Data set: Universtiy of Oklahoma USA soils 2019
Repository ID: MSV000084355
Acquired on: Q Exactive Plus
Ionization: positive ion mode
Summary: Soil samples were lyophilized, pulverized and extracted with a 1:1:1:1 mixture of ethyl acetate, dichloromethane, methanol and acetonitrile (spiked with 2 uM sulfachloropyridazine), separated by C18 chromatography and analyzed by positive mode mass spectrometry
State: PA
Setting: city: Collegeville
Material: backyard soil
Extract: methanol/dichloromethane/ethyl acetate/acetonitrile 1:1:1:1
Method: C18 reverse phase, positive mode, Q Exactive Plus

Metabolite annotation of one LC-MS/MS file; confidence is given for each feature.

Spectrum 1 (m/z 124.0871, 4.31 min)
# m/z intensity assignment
66.0344 1 C4H4N+ (C2H6N2 lost)
80.0499 2 C5H6N+ (CH4N2 lost)
81.0145 1
81.0534 1
83.0608 11 C4H7N2+ (C2H3N lost)
90.0199 1
96.0445 5
101.0256 1
107.0605 4 C6H7N2+ (NH3 lost)
112.0396 1
124.0869 100 C6H10N3+ (precursor)
What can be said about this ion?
Ion formula C6H10N3+; adduct and structure open. Likely class: Diazines.

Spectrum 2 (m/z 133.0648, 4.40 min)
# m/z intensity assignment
55.0185 100 C3H3O+ (C6H6 lost)
79.0547 14 C6H7+ (*c1ccccc1)
87.1001 6
91.0546 12 C7H7+ benzyl/tropylium
95.0493 2 C6H7O+ (C3H2 lost)
99.0036 3
103.0544 14 C8H7+ (CH2O lost)
105.0701 45 C8H9+ (CO lost)
115.0543 96 C9H7+ (H2O lost)
122.0191 2
123.0227 3
133.0647 72 C9H9O+ (precursor)
Annotation?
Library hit: cinnamaldehyde; C9H8O; [M+H]+; O=CC=Cc1ccccc1.

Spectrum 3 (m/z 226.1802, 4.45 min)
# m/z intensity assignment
55.0549 27 C4H7+
57.0706 12 C4H9+
67.0548 14 C5H7+
69.0704 22 C5H9+
79.0547 10 C6H7+
81.0703 29 C6H9+
83.0859 29 C6H11+
84.9601 11
93.0702 15 C7H9+
95.0858 27 C7H11+
97.1014 16 C7H13+
107.0856 17 C8H11+
121.1013 16 C9H13+
163.1478 26 C12H19+ (CH5NO2 lost)
180.1744 47 C12H22N+ (CH2O2 lost)
181.1584 9 C12H21O+ (CH3NO lost)
184.9405 11
184.9689 15
193.9459 45
198.1851 11 C12H24NO+ (CO lost)
208.1691 9 C13H22NO+ (H2O lost)
226.1797 100 C13H24NO2+ (precursor)
Annotation?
Ion formula C13H24NO2+; adduct and structure open.

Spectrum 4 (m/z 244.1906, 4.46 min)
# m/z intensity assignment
55.0549 10 C4H7+
57.0706 5 C4H9+
67.0548 5 C5H7+
69.0704 7 C5H9+
79.0546 4
81.0703 13 C6H9+
83.0860 13 C6H11+
93.0701 6 C7H9+
95.0858 10 C7H11+
97.0650 4
97.1015 8 C7H13+
107.0857 8 C8H11+
111.0805 4
121.1011 6 C9H13+
124.1115 3
163.1479 10 C12H19+ (CH7NO3 lost)
173.1322 4
180.1744 17 C12H22N+ (CH2O2 + H2O lost)
181.1583 4 C12H21O+ (CH5NO2 lost)
198.1851 4
208.1692 6 C13H22NO+ (2 H2O lost)
226.1798 100 C13H24NO2+ (H2O lost)
What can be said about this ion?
C13H26NO3+; most likely C13H25NO3 as [M+H]+. No structure assigned. Likely class: Fatty Acyls.
Chance of each structure for C13H25NO3 [M+H]+: 13-amino-13-oxotridecanoic acid, NC(=O)CCCCCCCCCCCC(=O)O (in silico) 0.21; something else 0.79

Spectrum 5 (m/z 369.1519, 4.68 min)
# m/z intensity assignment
79.0547 34 C6H7+
91.0545 4 C7H7+
105.0704 3 C8H9+
107.0857 40 C8H11+
109.0651 2 C7H9O+
125.0961 2 C8H13O+
249.1093 3 C12H18NaO4+
287.1483 3
309.1303 32 C14H22NaO6+ (C2H4O2 lost)
369.1511 100 C16H26NaO8+ (precursor)
What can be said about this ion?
C16H26NaO8+; most likely C16H26O8 as [M+Na]+. No structure assigned. Likely class: Carboxylic acids and derivatives.
Chance of each structure for C16H26O8 [M+Na]+: 3,6,8-triacetyloxyoctyl acetate, CC(=O)OCCC(CCC(CCOC(C)=O)OC(C)=O)OC(C)=O 0.36; [6-acetyloxy-2,5-bis(acetyloxymethyl)hexyl] acetate, CC(=O)OCC(CCC(COC(C)=O)COC(C)=O)COC(C)=O 0.07; (3,5,6-triacetyloxy-2-methylheptyl) acetate, CC(=O)OCC(C)C(CC(OC(C)=O)C(C)OC(C)=O)OC(C)=O 0.06; something else 0.51

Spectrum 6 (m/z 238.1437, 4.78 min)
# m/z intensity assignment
94.0655 2
108.0810 2
109.0650 10 C7H9O+
119.0856 3
136.1120 14 C9H14N+
137.0960 5 C9H13O+
148.0754 4 C9H10NO+ (C4H10O2 lost)
150.1275 2
178.1225 100 C11H16NO+ (C2H4O2 lost)
238.1433 75 C13H20NO3+ (precursor)
Which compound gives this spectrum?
C13H20NO3+; most likely C13H19NO3 as [M+H]+. No structure assigned. Likely class: Azoles.

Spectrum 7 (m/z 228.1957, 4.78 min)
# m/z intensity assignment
55.0549 31 C4H7+
55.9351 8
57.0706 11 C4H9+
67.0548 50 C5H7+
69.0705 26 C5H9+
79.0546 9 C6H7+
81.0704 54 C6H9+
83.0859 31 C6H11+
84.9601 9
93.0702 11 C7H9+
95.0858 100 C7H11+
97.1015 22 C7H13+
109.1014 48 C8H13+
119.0855 9 C9H11+
133.1011 13 C10H13+ (C3H13NO2 lost)
147.1168 8 C11H15+ (C2H11NO2 lost)
151.1479 8 C11H19+ (C2H7NO2 lost)
163.9400 12
175.1481 52 C13H19+ (2 H2O + NH3 lost)
193.1581 27 C13H21O+ (H2O + NH3 lost)
211.1699 10 C13H23O2+ (NH3 lost)
228.1959 14 C13H26NO2+ (precursor)
What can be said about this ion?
Ion formula C13H26NO2+; adduct and structure open.

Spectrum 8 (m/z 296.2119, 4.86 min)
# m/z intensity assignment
69.9773 2
94.0654 2 C6H8N+
120.0804 1 C8H10N+
121.0884 1
122.0965 3 C8H12N+
147.0915 15 C9H11N2+
150.1275 3 C10H16N+
175.1228 9 C11H15N2+
252.1490 13 C16H18N3+ (C3H8 lost)
254.9097 1
266.1642 2 C17H20N3+ (C2H6 lost)
267.1730 1
272.9502 1
296.2113 100 C19H26N3+ (precursor)
Identity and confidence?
C19H26N3+; most likely C19H25N3 as [M+H]+. No structure assigned.
Chance of each structure for C19H25N3 [M+H]+: CCNc1ccc(C(=N)c2ccc(N(CC)CC)cc2)cc1 (in silico) 0.17; CCN(CC)c1ccc(C(=N)c2ccc(N(C)C)cc2)cc1 0.11; something else 0.72

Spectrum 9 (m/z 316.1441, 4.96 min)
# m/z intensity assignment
53.0393 3
79.0547 3
92.0498 10 C6H6N+
94.0654 5 C6H8N+
95.0494 7 C6H7O+
105.0337 100 C7H5O+
122.0600 17 C7H8NO+
195.0915 47 C13H11N2+
223.0862 10 C14H11N2O+ (C6H7N lost)
316.1436 56 C20H18N3O+ (precursor)
Annotation?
C20H18N3O+; most likely C20H17N3O as [M+H]+. No structure assigned. Likely class: Benzene and substituted derivatives.
Chance of each structure for C20H17N3O [M+H]+: N-(N,N'-diphenylcarbamimidoyl)benzamide, O=C(NC(=Nc1ccccc1)Nc1ccccc1)c1ccccc1 0.48; something else 0.52

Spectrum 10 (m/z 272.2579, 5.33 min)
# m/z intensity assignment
56.9655 2
57.0706 10 C4H9+
58.0658 22 C3H8N+
81.0703 2
84.9600 16
86.0604 14 C4H8NO+
100.0759 23 C5H10NO+
104.0707 12 C4H10NO2+
118.0860 2
171.0079 2
192.9102 4
210.9208 3
238.9169 2
248.9012 4
254.2101 3
254.2178 4
254.2472 100 C16H32NO+ (H2O lost)
262.9177 2
266.9094 3
272.2585 100 C16H34NO2+ (precursor)
Identity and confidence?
Ion formula C16H34NO2+; adduct and structure open.

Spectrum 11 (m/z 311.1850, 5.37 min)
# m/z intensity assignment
57.0706 38 C4H9+
81.0703 3
83.0494 3
91.0544 5 C7H7+
109.0288 3
111.0443 16 C6H7O2+
125.0594 5 C7H9O2+
135.0441 3
137.0975 2
153.0546 24 C8H9O3+
181.0490 4
181.1222 5 C11H17O2+
191.1064 10 C12H15O2+
209.1169 100 C12H17O3+
237.1120 87 C13H17O4+ (C4H10O lost)
255.1212 24
292.9017 3
293.1736 15 C17H25O4+ (H2O lost)
311.1837 12 C17H27O5+ (precursor)
Identity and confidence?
Ion formula C17H27O5+; adduct and structure open.

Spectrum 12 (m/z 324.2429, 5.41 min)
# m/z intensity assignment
121.0886 1
122.0964 1 C8H12N+
131.0602 1 C8H7N2+
148.1118 1 C10H14N+
150.1276 4 C10H16N+
175.1228 19 C11H15N2+
266.1787 1
280.1802 21 C18H22N3+ (C3H8 lost)
294.1956 3 C19H24N3+ (C2H6 lost)
324.2426 100 C21H30N3+ (precursor)
Best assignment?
Ion formula C21H30N3+; adduct and structure open. Likely class: Benzene and substituted derivatives.

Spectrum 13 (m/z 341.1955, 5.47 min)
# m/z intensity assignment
55.0548 3
57.0705 2
71.0497 18 C4H7O+
83.0495 18 C5H7O+
84.9603 2
101.0600 13 C5H9O2+
105.0336 2
107.0493 90 C7H7O+
119.0703 7 C5H11O3+
121.0651 4
147.0799 11 C10H11O+
149.0595 52 C9H9O2+
159.0800 3
163.1115 61 C11H15O+
213.1103 2
267.1219 100 C14H19O5+ (C4H10O lost)
285.1333 13 C14H21O6+ (C4H8 lost)
323.1850 19 C18H27O5+ (H2O lost)
Which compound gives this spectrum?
Ion formula C18H29O6+; adduct and structure open. Likely class: Benzene and substituted derivatives.

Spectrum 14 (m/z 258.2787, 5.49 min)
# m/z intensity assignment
57.0706 12 C4H9+
58.0658 17 C3H8N+
71.0861 7 C5H11+
76.0762 24 C3H10NO+
84.9598 1
85.1016 2 C6H13+
234.9286 1
234.9509 8
240.0951 1
258.2785 100 C16H36NO+ (precursor)
Which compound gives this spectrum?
Ion formula C16H36NO+; adduct and structure open.

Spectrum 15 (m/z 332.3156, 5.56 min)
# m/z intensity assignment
57.0706 6 C4H9+
58.0658 1
70.0657 14 C4H8N+
71.0861 2 C5H11+
85.1016 1
88.0761 18 C4H10NO+
102.0916 13 C5H12NO+
270.2786 41 C17H36NO+ (C2H6O2 lost)
314.3048 3 C19H40NO2+ (H2O lost)
332.3151 100 C19H42NO3+ (precursor)
Identity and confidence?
C19H42NO3+; most likely C19H41NO3 as [M+H]+. No structure assigned. Likely class: Organonitrogen compounds.
Chance of each structure for C19H41NO3 [M+H]+: CCCCCCCCCCCCCN(CCO)CCOCCO (in silico) 0.20; something else 0.80

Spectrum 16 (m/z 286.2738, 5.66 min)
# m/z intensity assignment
57.0705 8 C4H9+
58.0658 6 C3H8N+
70.0657 4 C4H8N+
71.0860 4
72.0813 3
86.0604 20 C4H8NO+
100.0759 27 C5H10NO+
118.0863 3
262.9276 2
268.2628 100 C17H34NO+ (H2O lost)
286.2734 48 C17H36NO2+ (precursor)
Which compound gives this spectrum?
C17H36NO2+; most likely C17H35NO2 as [M+H]+. No structure assigned.

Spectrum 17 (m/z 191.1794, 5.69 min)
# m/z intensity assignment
55.0549 9 C4H7+
57.0706 8 C4H9+
69.0704 10 C5H9+
83.0860 20 C6H11+
91.0545 14 C7H7+
93.0702 20 C7H9+ (C7H14 lost)
95.0859 6 C7H11+ (C7H12 lost)
105.0700 11 C8H9+ (C6H14 lost)
105.9634 9
107.0857 37 C8H11+ (C6H12 lost)
116.9662 8
119.0856 21 C9H11+ (C5H12 lost)
121.1012 35 C9H13+ (C5H10 lost)
133.1014 9 C10H13+ (C4H10 lost)
135.1167 100 C10H15+ (C4H8 lost)
139.9822 11
140.0298 16
149.1325 14 C11H17+ (C3H6 lost)
150.0139 8
167.9765 13
168.0247 11
191.1792 34 C14H23+ (precursor)
Annotation?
Ion formula C14H23+; adduct and structure open.

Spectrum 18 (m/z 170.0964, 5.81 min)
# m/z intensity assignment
65.0392 1
84.9601 1
86.9562 2
87.9561 6
88.9689 1
92.0498 17 C6H6N+ (C6H6 lost)
93.0576 25 C6H7N+•
105.9667 1
128.9507 4
146.9611 2
153.0696 2 C12H9+ (NH3 lost)
170.0962 100 C12H12N+ (precursor)
What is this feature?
Ion formula C12H12N+; adduct and structure open. Likely class: Benzene and substituted derivatives.

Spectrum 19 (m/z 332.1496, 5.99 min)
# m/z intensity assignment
56.0501 2
57.0706 12 C4H9+
58.0658 5
71.0861 9 C5H11+
74.0604 5
85.1015 5 C6H13+
88.0761 13
91.0544 6 C7H7+
105.0337 32 C7H5O+ benzoyl
122.0811 7
149.0596 100 C9H9O2+ (*CCOC(=O)c1ccccc1)
284.2942 2
Best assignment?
[M+NH4]+ of C18H18O5: Diethylene glycol dibenzoate, O=C(OCCOCCOC(=O)c1ccccc1)c1ccccc1. Likely class: Benzene and substituted derivatives.
Chance of each structure for C18H18O5 [M+NH4]+: Diethylene glycol dibenzoate, O=C(OCCOCCOC(=O)c1ccccc1)c1ccccc1 0.91; something else 0.09

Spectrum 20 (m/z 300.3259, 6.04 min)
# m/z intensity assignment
57.0706 15 C4H9+
58.0659 1 C3H8N+
62.0607 17 C2H8NO+
71.0861 9 C5H11+
84.9603 1
85.1016 5 C6H13+
118.1227 3 C6H16NO+
226.2523 2 C15H32N+ (C4H10O lost)
244.2631 24 C15H34NO+ (C4H8 lost)
282.2784 1
300.3253 100 C19H42NO+ (precursor)
What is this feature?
Ion formula C19H42NO+; adduct and structure open.
